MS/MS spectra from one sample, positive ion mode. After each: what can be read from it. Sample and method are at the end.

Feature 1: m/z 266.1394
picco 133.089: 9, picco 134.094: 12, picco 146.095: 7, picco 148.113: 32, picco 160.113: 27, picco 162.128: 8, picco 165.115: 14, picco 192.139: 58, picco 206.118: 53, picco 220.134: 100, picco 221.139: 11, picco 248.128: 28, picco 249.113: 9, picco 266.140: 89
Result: Fragment formulas: 220.134 C13H18NO2+, 206.118 C12H16NO2+, 192.139 C12H18NO+. Composition C14H20NO4+; not identified further. Likely class: Carboxylic acids and derivatives. RT = 3.0 min

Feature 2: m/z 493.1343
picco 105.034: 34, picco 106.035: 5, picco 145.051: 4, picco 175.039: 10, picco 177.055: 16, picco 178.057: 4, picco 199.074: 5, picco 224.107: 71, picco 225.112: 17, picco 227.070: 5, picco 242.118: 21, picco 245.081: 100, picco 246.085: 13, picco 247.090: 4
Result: Composition C23H25O12+; not identified further. RT = 3.1 min

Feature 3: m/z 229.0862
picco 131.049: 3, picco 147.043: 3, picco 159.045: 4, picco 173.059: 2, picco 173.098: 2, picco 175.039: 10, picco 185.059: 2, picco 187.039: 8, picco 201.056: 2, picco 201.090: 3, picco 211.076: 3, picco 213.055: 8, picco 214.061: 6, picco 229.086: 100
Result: Composition C14H13O3+; not identified further. May be an in-source fragment. RT = 3.1 min

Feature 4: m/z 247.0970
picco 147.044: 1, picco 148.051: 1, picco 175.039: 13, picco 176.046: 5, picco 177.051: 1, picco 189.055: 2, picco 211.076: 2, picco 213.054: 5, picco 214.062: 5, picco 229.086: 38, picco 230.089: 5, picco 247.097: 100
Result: Tentative: Marmesin (C14H14O4, [M+H]+), CC(C)(O)C1Cc2cc3ccc(=O)oc3cc2O1, or a close isomer. Could also be Aegelinol (CC1(C)Oc2cc3oc(=O)ccc3cc2CC1O). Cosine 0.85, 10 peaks. RT = 3.2 min

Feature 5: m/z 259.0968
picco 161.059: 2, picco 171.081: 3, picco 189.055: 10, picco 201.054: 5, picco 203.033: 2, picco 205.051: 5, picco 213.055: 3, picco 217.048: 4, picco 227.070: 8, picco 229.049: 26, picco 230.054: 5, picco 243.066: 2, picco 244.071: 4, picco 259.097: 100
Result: Composition C15H15O4+; not identified further. Another ion of the same compound would help confirm this. RT = 3.2 min

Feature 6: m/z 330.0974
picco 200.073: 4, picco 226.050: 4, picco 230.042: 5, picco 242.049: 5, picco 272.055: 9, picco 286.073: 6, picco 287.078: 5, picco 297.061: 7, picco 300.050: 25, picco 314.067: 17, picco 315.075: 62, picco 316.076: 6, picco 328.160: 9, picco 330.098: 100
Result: Ion C17H16NO6+, likely [M+H]+ of C17H15NO6; structure open. RT = 3.2 min.
Possible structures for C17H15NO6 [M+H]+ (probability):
24% COc1c2c(cc3c1c(=O)c1ccc(O)c(OC)c1n3C)OCO2
76% something else

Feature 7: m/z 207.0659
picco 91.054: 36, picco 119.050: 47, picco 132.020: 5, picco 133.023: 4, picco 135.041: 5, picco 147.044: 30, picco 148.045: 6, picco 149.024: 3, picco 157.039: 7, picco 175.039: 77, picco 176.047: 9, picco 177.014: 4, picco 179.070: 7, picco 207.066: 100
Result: Main product ions: 179.070 C10H11O3+, 175.039 C10H7O3+, 149.024 C8H5O3+, 147.044 C9H7O2+, 119.050 C8H7O+, 91.054 C7H7+. Composition C11H11O4+; not identified further. Likely class: Cinnamic acids and derivatives. May be an in-source fragment. RT = 3.2 min

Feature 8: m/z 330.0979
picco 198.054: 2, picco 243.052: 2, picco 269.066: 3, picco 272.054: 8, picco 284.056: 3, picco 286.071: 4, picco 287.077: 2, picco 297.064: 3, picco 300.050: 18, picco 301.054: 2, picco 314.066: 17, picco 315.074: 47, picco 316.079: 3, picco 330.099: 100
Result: Ion C17H16NO6+, likely [M+H]+ of C17H15NO6; structure open. Likely class: Quinolines and derivatives. RT = 3.3 min.
Possible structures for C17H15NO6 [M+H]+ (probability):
24% COc1c2c(cc3c1c(=O)c1ccc(O)c(OC)c1n3C)OCO2
76% something else

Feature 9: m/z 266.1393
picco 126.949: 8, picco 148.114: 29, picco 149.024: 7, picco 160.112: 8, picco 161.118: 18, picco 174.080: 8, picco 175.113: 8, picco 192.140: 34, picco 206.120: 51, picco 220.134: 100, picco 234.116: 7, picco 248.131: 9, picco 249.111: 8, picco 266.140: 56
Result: Composition C14H20NO4+; not identified further. Likely class: Carboxylic acids and derivatives. RT = 3.3 min

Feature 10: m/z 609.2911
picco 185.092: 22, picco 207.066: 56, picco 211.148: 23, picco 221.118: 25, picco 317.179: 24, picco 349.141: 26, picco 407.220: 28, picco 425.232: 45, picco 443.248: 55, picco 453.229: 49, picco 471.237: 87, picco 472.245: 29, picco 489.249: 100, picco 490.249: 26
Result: Composition C31H45O12+; not identified further. RT = 3.4 min

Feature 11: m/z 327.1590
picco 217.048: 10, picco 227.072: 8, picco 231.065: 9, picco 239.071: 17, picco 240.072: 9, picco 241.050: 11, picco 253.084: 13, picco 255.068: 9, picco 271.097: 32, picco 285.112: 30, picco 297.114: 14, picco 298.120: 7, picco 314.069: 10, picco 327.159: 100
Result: Ion C20H23O4+, likely [M+H]+ of C20H22O4; structure open. RT = 3.4 min.
Possible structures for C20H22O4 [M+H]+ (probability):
29% Dentatin, C=CC(C)(C)c1c2c(c(OC)c3ccc(=O)oc13)C=CC(C)(C)O2
17% C=CC(C)(C)c1c(OC)c2c(c3ccc(=O)oc13)OC(C)(C)C=C2
54% something else

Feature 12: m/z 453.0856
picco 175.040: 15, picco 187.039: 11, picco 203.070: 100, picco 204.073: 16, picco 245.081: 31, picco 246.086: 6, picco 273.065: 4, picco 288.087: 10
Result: No annotation. RT = 3.5 min

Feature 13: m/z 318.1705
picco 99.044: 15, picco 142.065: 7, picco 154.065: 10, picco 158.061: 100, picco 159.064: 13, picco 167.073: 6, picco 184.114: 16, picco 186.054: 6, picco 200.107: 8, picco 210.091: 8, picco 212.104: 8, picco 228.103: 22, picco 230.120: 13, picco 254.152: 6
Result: Fragments: 228.103 C14H14NO2+, 158.061 C10H8NO+. Composition C18H24NO4+; not identified further. RT = 3.5 min

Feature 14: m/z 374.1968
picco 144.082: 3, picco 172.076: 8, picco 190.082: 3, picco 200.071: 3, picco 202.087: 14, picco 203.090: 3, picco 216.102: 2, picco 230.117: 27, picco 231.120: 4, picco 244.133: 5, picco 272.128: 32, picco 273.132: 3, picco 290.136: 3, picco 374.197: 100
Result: Ion C21H28NO5+, likely [M+H]+ of C21H27NO5; structure open. RT = 3.5 min

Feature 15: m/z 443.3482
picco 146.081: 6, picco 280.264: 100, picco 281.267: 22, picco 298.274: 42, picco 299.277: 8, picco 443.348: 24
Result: Ion C24H47N2O5+, likely [M+H]+ of C24H46N2O5; structure open. RT = 3.7 min.
Possible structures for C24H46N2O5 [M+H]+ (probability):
46% CCC1CCCC(C)CCC(OC2OC(C)C(O)C(N)C2O)C(CC)CCCNC1=O
13% CCC1CCCC(CC)C(=O)NCCCC(C)C(OC2OC(C)C(O)C(N)C2O)CC1
6% CCC1CCCC(C)C(=O)NCCCC(CC)C(OC2OC(C)C(O)C(N)C2O)CC1
35% something else

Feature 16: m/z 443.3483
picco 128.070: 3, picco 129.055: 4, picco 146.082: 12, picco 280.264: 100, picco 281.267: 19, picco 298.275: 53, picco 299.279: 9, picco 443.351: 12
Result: Ion C24H47N2O5+, likely [M+H]+ of C24H46N2O5; structure open. RT = 3.8 min.
Possible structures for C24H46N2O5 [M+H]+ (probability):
46% CCC1CCCC(C)CCC(OC2OC(C)C(O)C(N)C2O)C(CC)CCCNC1=O
13% CCC1CCCC(CC)C(=O)NCCCC(C)C(OC2OC(C)C(O)C(N)C2O)CC1
6% CCC1CCCC(C)C(=O)NCCCC(CC)C(OC2OC(C)C(O)C(N)C2O)CC1
35% something else

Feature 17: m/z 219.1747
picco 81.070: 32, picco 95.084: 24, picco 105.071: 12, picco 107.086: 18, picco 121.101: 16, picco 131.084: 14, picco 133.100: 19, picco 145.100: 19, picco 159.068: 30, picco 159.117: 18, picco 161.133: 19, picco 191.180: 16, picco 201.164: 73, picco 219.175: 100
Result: Composition C15H23O+; not identified further. RT = 3.9 min.
Possible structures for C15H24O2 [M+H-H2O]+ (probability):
19% CC(C)=CCCC(C)C12C=CC(C)(CC1)OO2
81% something else

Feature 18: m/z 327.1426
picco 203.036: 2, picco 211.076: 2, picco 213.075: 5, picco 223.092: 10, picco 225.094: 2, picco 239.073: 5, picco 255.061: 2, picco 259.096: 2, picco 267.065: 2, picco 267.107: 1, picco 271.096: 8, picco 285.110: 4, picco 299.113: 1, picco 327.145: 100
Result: No confident match or formula. RT = 3.9 min

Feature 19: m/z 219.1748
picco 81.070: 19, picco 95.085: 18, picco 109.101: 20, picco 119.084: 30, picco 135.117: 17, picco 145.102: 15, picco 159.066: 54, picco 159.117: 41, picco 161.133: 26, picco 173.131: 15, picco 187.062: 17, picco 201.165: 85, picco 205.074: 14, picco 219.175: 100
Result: Fragment formulas: 201.165 C15H21+, 159.117 C12H15+. Composition C15H23O+; not identified further. RT = 3.9 min

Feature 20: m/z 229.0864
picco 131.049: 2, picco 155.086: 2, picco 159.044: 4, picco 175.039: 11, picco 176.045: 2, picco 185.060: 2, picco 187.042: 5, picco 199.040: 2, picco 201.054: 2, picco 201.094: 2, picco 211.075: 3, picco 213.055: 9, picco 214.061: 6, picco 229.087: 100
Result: Ion C14H13O3+, likely [M+H]+ of C14H12O3; structure open. RT = 4.2 min.
Possible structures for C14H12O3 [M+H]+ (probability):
19% Seselin, CC1(C)C=Cc2c(ccc3ccc(=O)oc23)O1
11% Xanthyletin, CC1(C)C=Cc2cc3ccc(=O)oc3cc2O1
70% something else

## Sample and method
Organism or sample type: Citrus sinensis
MS platform: maXis 4G
Study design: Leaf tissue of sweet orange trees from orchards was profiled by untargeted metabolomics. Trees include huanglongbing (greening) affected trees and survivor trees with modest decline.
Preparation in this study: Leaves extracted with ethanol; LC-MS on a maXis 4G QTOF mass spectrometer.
Material: leaf
Method: maXis 4G LC-MS
Extract: ethanol
Title: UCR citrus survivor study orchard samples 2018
